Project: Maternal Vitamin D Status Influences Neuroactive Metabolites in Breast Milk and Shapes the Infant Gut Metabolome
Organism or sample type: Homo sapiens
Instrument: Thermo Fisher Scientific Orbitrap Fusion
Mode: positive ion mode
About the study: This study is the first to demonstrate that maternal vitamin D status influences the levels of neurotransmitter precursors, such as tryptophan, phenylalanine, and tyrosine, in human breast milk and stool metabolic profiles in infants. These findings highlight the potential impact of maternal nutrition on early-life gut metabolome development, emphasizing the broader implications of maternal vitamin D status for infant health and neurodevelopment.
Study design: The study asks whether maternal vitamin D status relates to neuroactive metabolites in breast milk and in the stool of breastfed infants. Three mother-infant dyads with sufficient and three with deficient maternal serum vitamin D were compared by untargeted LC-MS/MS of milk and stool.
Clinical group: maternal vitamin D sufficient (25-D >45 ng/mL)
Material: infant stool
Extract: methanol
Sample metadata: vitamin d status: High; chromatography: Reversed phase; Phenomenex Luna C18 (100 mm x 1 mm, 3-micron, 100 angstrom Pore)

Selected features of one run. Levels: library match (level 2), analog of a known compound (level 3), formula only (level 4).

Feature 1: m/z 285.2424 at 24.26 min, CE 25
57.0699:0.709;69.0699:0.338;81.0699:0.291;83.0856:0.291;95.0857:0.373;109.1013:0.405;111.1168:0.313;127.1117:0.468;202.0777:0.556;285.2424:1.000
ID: Composition C17H33O3+; not identified further.
Annotated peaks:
- 57.0699 = C4H9+
- 69.0699 = C5H9+
- 81.0699 = C6H9+
- 83.0856 = C6H11+
- 95.0857 = C7H11+
- 109.1013 = C8H13+
- 111.1168 = C8H15+
- 127.1117 = C8H15O+
- 285.2424 = C17H33O3+ precursor

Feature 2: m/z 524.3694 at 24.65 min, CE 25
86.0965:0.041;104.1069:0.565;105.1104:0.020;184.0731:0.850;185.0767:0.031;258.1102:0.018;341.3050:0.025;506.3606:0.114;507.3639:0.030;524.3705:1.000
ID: [M+H]+ of LPC 18:0, C26H54NO7P (rule-based lipid annotation).
Annotated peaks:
- 86.0965 = C5H12N+
- 104.1069 = C5H14NO+
- 184.0731 = C5H15NO4P+
- 506.3606 = C26H53NO6P+
- 524.3705 = C26H55NO7P+ precursor

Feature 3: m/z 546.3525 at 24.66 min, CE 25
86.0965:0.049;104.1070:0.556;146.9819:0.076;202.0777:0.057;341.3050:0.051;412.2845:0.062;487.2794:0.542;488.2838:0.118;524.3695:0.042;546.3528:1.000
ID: C26H54NO7P, seen as [M+Na]+: LPC 18:0.
Annotated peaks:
- 86.0965 = C5H12N+
- 104.1070 = C5H14NO+
- 146.9819 = C2H5NaO4P+
- 341.3050 = C21H41O3+
- 487.2794 = C23H45NaO7P+
- 546.3528 = C26H54NNaO7P+ precursor

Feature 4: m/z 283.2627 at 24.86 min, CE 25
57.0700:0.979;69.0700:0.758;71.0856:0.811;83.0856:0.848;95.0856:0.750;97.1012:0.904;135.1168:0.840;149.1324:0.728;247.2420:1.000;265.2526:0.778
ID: Composition C18H35O2+; not identified further.
Annotated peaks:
- 57.0700 = C4H9+
- 69.0700 = C5H9+
- 71.0856 = C5H11+
- 83.0856 = C6H11+
- 95.0856 = C7H11+
- 97.1012 = C7H13+
- 135.1168 = C10H15+
- 149.1324 = C11H17+
- 247.2420 = C18H31+
- 265.2526 = C18H33O+

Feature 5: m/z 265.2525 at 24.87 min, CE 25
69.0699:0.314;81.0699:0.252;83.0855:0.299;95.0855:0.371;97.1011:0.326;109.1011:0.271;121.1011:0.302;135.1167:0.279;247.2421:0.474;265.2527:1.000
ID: Composition C18H33O+; not identified further.
Annotated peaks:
- 69.0699 = C5H9+
- 81.0699 = C6H9+
- 83.0855 = C6H11+
- 95.0855 = C7H11+
- 97.1011 = C7H13+
- 109.1011 = C8H13+
- 121.1011 = C9H13+
- 135.1167 = C10H15+
- 247.2421 = C18H31+
- 265.2527 = C18H33O+ precursor

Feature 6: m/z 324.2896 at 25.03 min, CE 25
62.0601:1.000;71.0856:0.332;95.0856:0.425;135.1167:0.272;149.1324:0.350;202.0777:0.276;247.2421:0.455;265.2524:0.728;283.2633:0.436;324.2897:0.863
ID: N-acylethanolamine; NAE 18:2; C20H37NO2; [M+H]+.
Annotated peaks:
- 62.0601 = C2H8NO+
- 71.0856 = C5H11+
- 95.0856 = C7H11+
- 135.1167 = C10H15+
- 149.1324 = C11H17+
- 247.2421 = C18H31+
- 265.2524 = C18H33O+
- 283.2633 = C18H35O2+
- 324.2897 = C20H38NO2+ precursor

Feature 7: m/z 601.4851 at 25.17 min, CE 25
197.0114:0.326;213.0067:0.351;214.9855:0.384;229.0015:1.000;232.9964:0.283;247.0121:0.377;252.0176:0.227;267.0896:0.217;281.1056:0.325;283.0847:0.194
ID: No confident match or formula.

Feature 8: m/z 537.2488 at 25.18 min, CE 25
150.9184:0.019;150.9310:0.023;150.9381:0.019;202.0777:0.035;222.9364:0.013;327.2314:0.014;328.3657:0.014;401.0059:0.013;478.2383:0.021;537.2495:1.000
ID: Unknown.

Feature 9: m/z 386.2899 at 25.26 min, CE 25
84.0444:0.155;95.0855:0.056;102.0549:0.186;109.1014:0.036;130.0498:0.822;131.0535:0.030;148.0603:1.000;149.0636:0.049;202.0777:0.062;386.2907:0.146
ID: [M+H]+ of C21H39NO5; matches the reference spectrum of CCCCCCCCCCCCCCCC(=O)NC(CCC(=O)O)C(=O)O. Chain isomers are possible.
Annotated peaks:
- 84.0444 = C4H6NO+
- 95.0855 = C7H11+
- 102.0549 = C4H8NO2+
- 109.1014 = C8H13+
- 130.0498 = C5H8NO3+
- 148.0603 = C5H10NO4+
- 386.2907 = C21H40NO5+ precursor

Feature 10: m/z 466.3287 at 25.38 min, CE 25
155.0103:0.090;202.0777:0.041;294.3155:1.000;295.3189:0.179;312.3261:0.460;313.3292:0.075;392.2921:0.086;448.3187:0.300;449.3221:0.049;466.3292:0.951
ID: C23H49NO6P+; most likely C23H48NO6P as [M+H]+. No structure assigned.
Chance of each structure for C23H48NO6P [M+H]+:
- CCCCCCCCC=CCCCCCCCCNCCOP(=O)(O)OCC(O)CO (in silico), p=0.09
- none of these, p=0.91
Annotated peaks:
- 155.0103 = C3H8O5P+
- 294.3155 = C20H40N+
- 312.3261 = C20H42NO+
- 392.2921 = C20H43NO4P+
- 448.3187 = C23H47NO5P+
- 466.3292 = C23H49NO6P+ precursor

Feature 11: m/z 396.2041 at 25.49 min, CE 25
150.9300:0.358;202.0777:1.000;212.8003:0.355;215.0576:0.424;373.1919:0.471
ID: Unknown.

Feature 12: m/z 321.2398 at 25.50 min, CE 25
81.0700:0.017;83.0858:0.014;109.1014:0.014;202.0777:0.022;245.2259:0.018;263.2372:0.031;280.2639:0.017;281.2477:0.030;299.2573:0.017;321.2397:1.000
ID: Composition C18H34NaO3+; not identified further. This ion alone may not settle the call.
Annotated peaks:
- 81.0700 = C6H9+
- 83.0858 = C6H11+
- 109.1014 = C8H13+
- 245.2259 = C18H29+
- 263.2372 = C18H31O+
- 281.2477 = C18H33O2+
- 321.2397 = C18H34NaO3+ precursor

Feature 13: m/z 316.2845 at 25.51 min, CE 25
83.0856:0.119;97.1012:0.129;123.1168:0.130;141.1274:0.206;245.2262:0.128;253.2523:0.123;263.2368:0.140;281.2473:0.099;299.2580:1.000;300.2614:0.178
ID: Composition C18H38NO3+; not identified further.
Annotated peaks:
- 83.0856 = C6H11+
- 97.1012 = C7H13+
- 123.1168 = C9H15+
- 141.1274 = C9H17O+
- 245.2262 = C18H29+
- 253.2523 = C17H33O+
- 263.2368 = C18H31O+
- 281.2473 = C18H33O2+
- 299.2580 = C18H35O3+

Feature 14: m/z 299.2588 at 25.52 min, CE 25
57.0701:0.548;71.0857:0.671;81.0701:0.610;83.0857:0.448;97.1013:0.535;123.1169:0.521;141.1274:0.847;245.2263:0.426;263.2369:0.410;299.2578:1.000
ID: Composition C18H35O3+; not identified further.
Annotated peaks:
- 57.0701 = C4H9+
- 71.0857 = C5H11+
- 81.0701 = C6H9+
- 83.0857 = C6H11+
- 97.1013 = C7H13+
- 123.1169 = C9H15+
- 141.1274 = C9H17O+
- 245.2263 = C18H29+
- 263.2369 = C18H31O+
- 299.2578 = C18H35O3+ precursor

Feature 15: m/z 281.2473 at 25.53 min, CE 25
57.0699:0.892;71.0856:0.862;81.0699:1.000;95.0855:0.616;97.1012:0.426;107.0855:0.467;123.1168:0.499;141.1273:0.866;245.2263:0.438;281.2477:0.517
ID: Composition C18H33O2+; not identified further.
Annotated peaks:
- 57.0699 = C4H9+
- 71.0856 = C5H11+
- 81.0699 = C6H9+
- 95.0855 = C7H11+
- 97.1012 = C7H13+
- 107.0855 = C8H11+
- 123.1168 = C9H15+
- 141.1273 = C9H17O+
- 245.2263 = C18H29+
- 281.2477 = C18H33O2+ precursor

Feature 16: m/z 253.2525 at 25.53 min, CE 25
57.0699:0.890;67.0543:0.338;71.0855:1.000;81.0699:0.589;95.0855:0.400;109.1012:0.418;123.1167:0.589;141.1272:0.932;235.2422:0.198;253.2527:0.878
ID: Composition C17H33O+; not identified further. Likely class: Fatty Acyls.
Annotated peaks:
- 57.0699 = C4H9+
- 67.0543 = C5H7+
- 71.0855 = C5H11+
- 81.0699 = C6H9+
- 95.0855 = C7H11+
- 109.1012 = C8H13+
- 123.1167 = C9H15+
- 141.1272 = C9H17O+
- 235.2422 = C17H31+
- 253.2527 = C17H33O+ precursor

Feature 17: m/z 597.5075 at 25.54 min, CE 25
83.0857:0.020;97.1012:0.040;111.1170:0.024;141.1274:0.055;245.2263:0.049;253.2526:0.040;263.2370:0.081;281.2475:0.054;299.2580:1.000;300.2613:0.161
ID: Composition C36H69O6+; not identified further. Likely class: Fatty Acyls.
Annotated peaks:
- 141.1274 = C9H17O+
- 245.2263 = C18H29+
- 253.2526 = C17H33O+
- 263.2370 = C18H31O+
- 281.2475 = C18H33O2+
- 299.2580 = C18H35O3+

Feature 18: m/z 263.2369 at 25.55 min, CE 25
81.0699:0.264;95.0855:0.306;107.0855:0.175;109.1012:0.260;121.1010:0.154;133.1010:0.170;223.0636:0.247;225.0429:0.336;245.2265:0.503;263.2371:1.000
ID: Composition C18H31O+; not identified further. May be an in-source fragment of 14.
Annotated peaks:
- 81.0699 = C6H9+
- 95.0855 = C7H11+
- 107.0855 = C8H11+
- 109.1012 = C8H13+
- 121.1010 = C9H13+
- 133.1010 = C10H13+
- 245.2265 = C18H29+
- 263.2371 = C18H31O+ precursor

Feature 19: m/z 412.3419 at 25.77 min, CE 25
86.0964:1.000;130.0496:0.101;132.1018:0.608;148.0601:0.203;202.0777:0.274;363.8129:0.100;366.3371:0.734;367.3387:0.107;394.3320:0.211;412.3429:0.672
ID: Composition C24H46NO4+; not identified further.
Annotated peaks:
- 86.0964 = C5H12N+
- 130.0496 = C5H8NO3+
- 132.1018 = C6H14NO2+
- 148.0601 = C5H10NO4+
- 366.3371 = C23H44NO2+
- 394.3320 = C24H44NO3+
- 412.3429 = C24H46NO4+ precursor

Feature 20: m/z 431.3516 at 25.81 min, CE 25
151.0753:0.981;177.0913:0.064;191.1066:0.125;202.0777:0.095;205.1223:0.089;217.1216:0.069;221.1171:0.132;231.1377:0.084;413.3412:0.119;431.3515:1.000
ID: Composition C28H47O3+; not identified further. Likely class: Prenol lipids.
Annotated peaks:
- 151.0753 = C9H11O2+
- 177.0913 = C11H13O2+
- 191.1066 = C12H15O2+
- 205.1223 = C13H17O2+
- 217.1216 = C14H17O2+
- 221.1171 = C13H17O3+
- 231.1377 = C15H19O2+
- 413.3412 = C28H45O2+
- 431.3515 = C28H47O3+ precursor

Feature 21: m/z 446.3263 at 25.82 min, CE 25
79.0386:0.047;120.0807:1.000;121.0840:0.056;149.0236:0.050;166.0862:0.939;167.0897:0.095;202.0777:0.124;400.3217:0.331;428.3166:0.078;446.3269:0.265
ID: Composition C27H44NO4+; not identified further.
Annotated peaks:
- 79.0386 = C2H7O3+
- 120.0807 = C8H10N+
- 149.0236 = C8H5O3+
- 166.0862 = C9H12NO2+
- 400.3217 = C26H42NO2+
- 428.3166 = C27H42NO3+
- 446.3269 = C27H44NO4+ precursor

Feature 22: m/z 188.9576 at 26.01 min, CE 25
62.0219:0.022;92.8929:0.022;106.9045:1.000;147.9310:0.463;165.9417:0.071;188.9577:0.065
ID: Unknown.

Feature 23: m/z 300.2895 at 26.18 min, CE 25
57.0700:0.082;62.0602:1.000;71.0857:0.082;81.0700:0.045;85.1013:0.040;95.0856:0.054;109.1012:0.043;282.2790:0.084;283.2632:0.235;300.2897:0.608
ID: Palmitoylethanolamide, C18H37NO2, [M+H]+, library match (level 2). SMILES CCCCCCCCCCCCCCCC(=O)NCCO In shorthand, NAE 16:0. The spectrum does not place double bonds or branches.
Annotated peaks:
- 57.0700 = C4H9+
- 62.0602 = C2H8NO+
- 71.0857 = C5H11+
- 81.0700 = C6H9+
- 85.1013 = C6H13+
- 95.0856 = C7H11+
- 109.1012 = C8H13+
- 282.2790 = C18H36NO+
- 283.2632 = C18H35O2+
- 300.2897 = C18H38NO2+ precursor

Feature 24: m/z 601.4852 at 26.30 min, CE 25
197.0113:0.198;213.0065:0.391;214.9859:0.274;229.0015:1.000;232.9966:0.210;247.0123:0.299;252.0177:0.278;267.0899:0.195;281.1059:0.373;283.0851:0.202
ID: Not annotated.

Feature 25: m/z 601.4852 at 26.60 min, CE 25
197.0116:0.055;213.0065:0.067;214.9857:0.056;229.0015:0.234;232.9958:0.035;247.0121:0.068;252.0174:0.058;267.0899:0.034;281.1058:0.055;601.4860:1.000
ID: Unknown.

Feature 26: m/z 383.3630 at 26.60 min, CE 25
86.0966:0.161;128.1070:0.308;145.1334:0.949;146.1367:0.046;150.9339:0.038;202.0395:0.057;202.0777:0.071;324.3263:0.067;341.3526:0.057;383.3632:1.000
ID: C23H47N2O2+; most likely C23H46N2O2 as [M+H]+. No structure assigned.
Chance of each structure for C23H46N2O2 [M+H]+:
- CCCCCCCCCCCCCCCC(=O)NCCCCCNC(C)=O (in silico), p=0.19
- none of these, p=0.81
Annotated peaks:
- 86.0966 = C5H12N+
- 128.1070 = C7H14NO+
- 145.1334 = C7H17N2O+
- 324.3263 = C21H42NO+
- 341.3526 = C21H45N2O+
- 383.3632 = C23H47N2O2+ precursor

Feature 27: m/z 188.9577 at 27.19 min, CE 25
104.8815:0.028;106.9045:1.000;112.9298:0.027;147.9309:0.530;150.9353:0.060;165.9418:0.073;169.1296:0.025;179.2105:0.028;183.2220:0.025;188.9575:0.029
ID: No confident match or formula.

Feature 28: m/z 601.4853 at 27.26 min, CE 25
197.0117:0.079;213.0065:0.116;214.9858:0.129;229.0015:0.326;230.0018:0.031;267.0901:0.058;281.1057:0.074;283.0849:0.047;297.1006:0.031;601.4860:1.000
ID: No confident match or formula.

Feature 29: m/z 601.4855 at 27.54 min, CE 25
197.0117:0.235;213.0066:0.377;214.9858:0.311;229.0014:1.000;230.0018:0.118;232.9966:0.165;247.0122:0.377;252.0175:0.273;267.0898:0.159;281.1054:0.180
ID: Unassigned.

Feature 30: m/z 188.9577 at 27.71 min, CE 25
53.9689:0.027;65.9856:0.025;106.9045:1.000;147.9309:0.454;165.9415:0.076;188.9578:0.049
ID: Unassigned.

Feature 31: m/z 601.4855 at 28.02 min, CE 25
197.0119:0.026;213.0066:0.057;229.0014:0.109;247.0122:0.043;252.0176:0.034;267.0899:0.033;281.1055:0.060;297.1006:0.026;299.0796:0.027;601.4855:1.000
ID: Unknown.

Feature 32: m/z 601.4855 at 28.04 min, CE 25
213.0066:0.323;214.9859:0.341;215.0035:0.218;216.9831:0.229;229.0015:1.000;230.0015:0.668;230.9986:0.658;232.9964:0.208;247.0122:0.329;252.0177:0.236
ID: No confident match or formula.

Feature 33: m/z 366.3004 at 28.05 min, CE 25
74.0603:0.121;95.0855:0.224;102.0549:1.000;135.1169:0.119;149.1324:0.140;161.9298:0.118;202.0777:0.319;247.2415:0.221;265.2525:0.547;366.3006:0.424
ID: Composition C22H40NO3+; not identified further.
Annotated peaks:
- 74.0603 = C3H8NO+
- 95.0855 = C7H11+
- 102.0549 = C4H8NO2+
- 135.1169 = C10H15+
- 149.1324 = C11H17+
- 247.2415 = C18H31+
- 265.2525 = C18H33O+
- 366.3006 = C22H40NO3+ precursor

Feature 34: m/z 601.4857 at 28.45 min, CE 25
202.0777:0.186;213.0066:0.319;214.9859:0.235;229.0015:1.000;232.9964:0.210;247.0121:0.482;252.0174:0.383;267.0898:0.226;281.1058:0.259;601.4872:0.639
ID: No annotation.

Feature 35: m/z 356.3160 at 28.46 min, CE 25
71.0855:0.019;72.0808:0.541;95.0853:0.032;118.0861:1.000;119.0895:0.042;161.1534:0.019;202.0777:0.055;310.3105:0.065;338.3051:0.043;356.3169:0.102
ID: C21H42NO3+; most likely C21H41NO3 as [M+H]+. No structure assigned.
Chance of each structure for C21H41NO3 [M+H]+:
- N-Palmitoyl valine, CCCCCCCCCCCCCCCC(=O)NC(C(=O)O)C(C)C, p=0.30
- 2-(hexadecanoylamino)pentanoic acid, CCCCCCCCCCCCCCCC(=O)NC(CCC)C(=O)O, p=0.04
- none of these, p=0.66
Annotated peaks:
- 72.0808 = C4H10N+
- 118.0861 = C5H12NO2+
- 310.3105 = C20H40NO+
- 338.3051 = C21H40NO2+
- 356.3169 = C21H42NO3+ precursor

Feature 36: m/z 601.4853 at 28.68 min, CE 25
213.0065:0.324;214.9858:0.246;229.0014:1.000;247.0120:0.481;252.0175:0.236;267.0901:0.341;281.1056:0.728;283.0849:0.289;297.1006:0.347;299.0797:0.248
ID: No annotation.

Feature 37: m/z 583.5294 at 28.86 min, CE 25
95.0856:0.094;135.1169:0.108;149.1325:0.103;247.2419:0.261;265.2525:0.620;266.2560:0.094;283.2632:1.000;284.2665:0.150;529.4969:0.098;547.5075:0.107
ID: Composition C36H71O5+; not identified further.
Annotated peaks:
- 95.0856 = C7H11+
- 135.1169 = C10H15+
- 149.1325 = C11H17+
- 247.2419 = C18H31+
- 265.2525 = C18H33O+
- 283.2632 = C18H35O2+
- 529.4969 = C36H65O2+
- 547.5075 = C36H67O3+

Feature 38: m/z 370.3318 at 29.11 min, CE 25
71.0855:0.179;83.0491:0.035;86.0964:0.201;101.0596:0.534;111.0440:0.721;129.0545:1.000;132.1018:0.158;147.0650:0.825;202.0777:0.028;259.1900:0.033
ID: Composition C22H44NO3+; not identified further.
Annotated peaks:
- 71.0855 = C5H11+
- 86.0964 = C5H12N+
- 101.0596 = C5H9O2+
- 111.0440 = C6H7O2+
- 129.0545 = C6H9O3+
- 132.1018 = C6H14NO2+
